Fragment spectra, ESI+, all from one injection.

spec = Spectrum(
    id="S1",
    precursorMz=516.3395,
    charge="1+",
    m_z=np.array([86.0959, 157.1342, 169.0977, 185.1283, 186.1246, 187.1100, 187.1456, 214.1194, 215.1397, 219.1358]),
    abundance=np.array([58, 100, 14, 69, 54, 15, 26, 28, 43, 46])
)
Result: Ion C24H46N5O7+, likely [M+H]+ of C24H45N5O7; structure open. Likely class: Carboxylic acids and derivatives. RT 4.2 min.
Fragment ions: 86.0959: C5H12N+ | 157.1342: C8H17N2O+ | 169.0977: C8H13N2O2+ | 185.1283: C9H17N2O2+ | 186.1246: C8H16N3O2+ | 187.1100: C11H13N3+• | 214.1194: C9H16N3O3+ | 215.1397: C10H19N2O3+ | 219.1358: C12H17N3O+•
Candidates for C24H45N5O7 [M+H]+, with the chance of each: CC(C)CC(NC(=O)C(C)N)C(=O)NC(CC(C)C)C(=O)NC(C(=O)NC(C(=O)O)C(C)C)C(C)O (in silico) (8%) | CCC(C)C(NC(=O)C(C)N)C(=O)NC(CC(C)C)C(=O)NC(C(=O)NC(C(=O)O)C(C)C)C(C)O (in silico) (5%) | something else (87%)

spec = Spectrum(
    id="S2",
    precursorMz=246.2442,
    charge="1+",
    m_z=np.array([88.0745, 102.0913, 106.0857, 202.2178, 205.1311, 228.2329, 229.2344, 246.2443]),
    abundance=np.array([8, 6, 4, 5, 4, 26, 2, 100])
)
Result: Composition C14H32NO2+; not identified further. RT 5.0 min.
Fragment ions: 202.2178: C12H28NO+ | 228.2329: C14H30NO+ | 246.2443: C14H32NO2+ precursor

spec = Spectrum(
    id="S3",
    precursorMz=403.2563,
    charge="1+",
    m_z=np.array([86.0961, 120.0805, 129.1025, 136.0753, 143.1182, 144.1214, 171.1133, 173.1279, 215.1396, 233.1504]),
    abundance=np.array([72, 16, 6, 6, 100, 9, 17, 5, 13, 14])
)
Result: Ion C18H35N4O6+, likely [M+H]+ of C18H34N4O6; structure open. RT 3.9 min.
Fragment ions: 86.0961: C5H12N+ | 120.0805: C8H10N+ | 129.1025: C6H13N2O+ | 136.0753: C8H10NO+ | 143.1182: C7H15N2O+ | 171.1133: C8H15N2O2+ | 173.1279: C8H17N2O2+ | 215.1396: C10H19N2O3+ | 233.1504: C10H21N2O4+

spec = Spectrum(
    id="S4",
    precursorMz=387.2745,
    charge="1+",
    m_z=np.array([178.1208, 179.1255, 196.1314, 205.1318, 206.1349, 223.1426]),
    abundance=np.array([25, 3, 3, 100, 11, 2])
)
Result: Composition C20H36N4NaO2+; not identified further. RT 5.0 min.
Fragment ions: 178.1208: C9H17NNaO+ | 205.1318: C10H18N2NaO+

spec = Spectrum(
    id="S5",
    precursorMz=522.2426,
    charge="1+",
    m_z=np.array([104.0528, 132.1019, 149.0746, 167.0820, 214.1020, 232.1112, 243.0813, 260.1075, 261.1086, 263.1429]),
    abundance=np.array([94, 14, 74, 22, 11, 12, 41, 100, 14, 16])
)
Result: Ion C21H40N5O6S2+, likely [M+H]+ of C21H39N5O6S2; structure open. RT 4.1 min.
Fragment ions: 104.0528: C4H10NS+ | 132.1019: C6H14NO2+ | 149.0746: C5H13N2OS+ | 167.0820: C8H11N2O2+
Candidates for C21H39N5O6S2 [M+H]+, with the chance of each: CSCCC(N)C(=O)NC(CCC(N)=O)C(=O)NC(CCSC)C(=O)NC(CC(C)C)C(=O)O (in silico) (8%) | CCC(C)C(NC(=O)C(CCSC)NC(=O)C(CCC(N)=O)NC(=O)C(N)CCSC)C(=O)O (in silico) (5%) | something else (87%)

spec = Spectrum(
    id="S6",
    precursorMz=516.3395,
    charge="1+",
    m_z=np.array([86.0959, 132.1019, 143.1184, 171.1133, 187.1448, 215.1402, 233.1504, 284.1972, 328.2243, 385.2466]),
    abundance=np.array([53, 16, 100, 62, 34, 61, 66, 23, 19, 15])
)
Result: Ion C24H46N5O7+, likely [M+H]+ of C24H45N5O7; structure open. RT 4.4 min.
Fragment ions: 86.0959: C5H12N+ | 132.1019: C6H14NO2+ | 143.1184: C7H15N2O+ | 171.1133: C8H15N2O2+ | 187.1448: C9H19N2O2+ | 215.1402: C10H19N2O3+ | 233.1504: C10H21N2O4+ | 284.1972: C14H26N3O3+ | 328.2243: C16H30N3O4+

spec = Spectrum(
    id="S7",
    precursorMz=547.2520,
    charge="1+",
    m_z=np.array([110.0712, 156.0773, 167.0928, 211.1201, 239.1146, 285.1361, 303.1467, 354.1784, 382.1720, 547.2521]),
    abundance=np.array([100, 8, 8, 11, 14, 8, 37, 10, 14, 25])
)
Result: Ion C25H35N6O8+, likely [M+H]+ of C25H34N6O8; structure open. RT 3.8 min.
Fragment ions: 110.0712: C5H8N3+ | 156.0773: C6H10N3O2+ | 167.0928: C7H11N4O+ | 239.1146: C10H15N4O3+ | 354.1784: C15H24N5O5+ | 382.1720: C16H24N5O6+ | 547.2521: C25H35N6O8+ precursor

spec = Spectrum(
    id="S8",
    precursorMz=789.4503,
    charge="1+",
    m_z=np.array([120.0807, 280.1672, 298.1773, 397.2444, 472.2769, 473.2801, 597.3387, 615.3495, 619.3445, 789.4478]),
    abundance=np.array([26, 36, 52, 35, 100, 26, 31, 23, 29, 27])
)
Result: Ion C38H61N8O10+, likely [M+H]+ of C38H60N8O10; structure open. RT 4.4 min.
Fragment ions: 120.0807: C8H10N+ | 472.2769: C21H38N5O7+ | 789.4478: C38H61N8O10+ precursor

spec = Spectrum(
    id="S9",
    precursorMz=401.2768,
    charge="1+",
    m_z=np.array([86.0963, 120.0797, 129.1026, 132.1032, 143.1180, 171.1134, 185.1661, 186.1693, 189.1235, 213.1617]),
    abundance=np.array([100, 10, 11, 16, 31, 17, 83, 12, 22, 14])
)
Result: Ion C19H37N4O5+, likely [M+H]+ of C19H36N4O5; structure open. RT 4.2 min.
Fragment ions: 86.0963: C5H12N+ | 129.1026: C6H13N2O+ | 143.1180: C7H15N2O+ | 171.1134: C8H15N2O2+ | 185.1661: C10H21N2O+ | 189.1235: C8H17N2O3+

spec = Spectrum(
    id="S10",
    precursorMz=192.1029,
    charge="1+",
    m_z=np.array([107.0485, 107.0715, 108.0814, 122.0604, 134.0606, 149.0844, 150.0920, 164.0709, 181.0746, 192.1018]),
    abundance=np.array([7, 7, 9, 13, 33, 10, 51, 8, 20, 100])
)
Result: Composition C11H14NO2+; not identified further. Likely class: Pyridines and derivatives. RT 4.1 min.
Fragment ions: 107.0485: C7H7O+ | 108.0814: C7H10N+ | 122.0604: C7H8NO+ | 134.0606: C8H8NO+ | 149.0844: C9H11NO+• | 150.0920: C9H12NO+ | 164.0709: C9H10NO2+ | 192.1018: C11H14NO2+ precursor

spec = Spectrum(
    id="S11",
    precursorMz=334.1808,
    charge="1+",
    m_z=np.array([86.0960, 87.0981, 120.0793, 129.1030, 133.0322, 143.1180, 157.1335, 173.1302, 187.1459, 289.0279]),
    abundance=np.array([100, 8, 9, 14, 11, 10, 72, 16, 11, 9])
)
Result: Ion C14H28N3O4S+, likely [M+H]+ of C14H27N3O4S; structure open. RT 3.7 min.
Fragment ions: 86.0960: C5H12N+ | 129.1030: C6H13N2O+ | 133.0322: C5H9O2S+ | 143.1180: C7H15N2O+ | 157.1335: C8H17N2O+

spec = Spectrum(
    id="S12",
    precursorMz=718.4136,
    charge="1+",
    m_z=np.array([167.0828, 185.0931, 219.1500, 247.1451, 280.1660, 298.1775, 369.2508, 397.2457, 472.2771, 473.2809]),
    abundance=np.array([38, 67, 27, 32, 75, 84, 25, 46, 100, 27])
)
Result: Ion C35H56N7O9+, likely [M+H]+ of C35H55N7O9; structure open. RT 4.4 min.
Fragment ions: 185.0931: C8H13N2O3+ | 219.1500: C13H19N2O+ | 247.1451: C14H19N2O2+ | 280.1660: C14H22N3O3+ | 472.2771: C21H38N5O7+
Candidates for C35H55N7O9 [M+H]+, with the chance of each: CC(C)CC(NC(=O)C(CO)NC(=O)C1CCCN1C(=O)C(Cc1ccccc1)NC(=O)C(N)C(C)C)C(=O)NC(C(=O)NCC(=O)O)C(C)C (in silico) (14%) | something else (86%)

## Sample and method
Species: Kyphosus hawaiiensis
MS platform: maXis
Preparation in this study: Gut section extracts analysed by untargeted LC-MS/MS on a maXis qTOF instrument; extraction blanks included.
Study design: Untargeted metabolomics of gut sections from Kyphosus fish fed monodiets of seaweeds (Sargassum, Gracilaria or a mixture) in captivity, compared with wild-caught fish. The design compares diets and gut sections.
Sample metadata: setting: farmed; material: pyloric caeca; treatment: Sargassum diet
Study: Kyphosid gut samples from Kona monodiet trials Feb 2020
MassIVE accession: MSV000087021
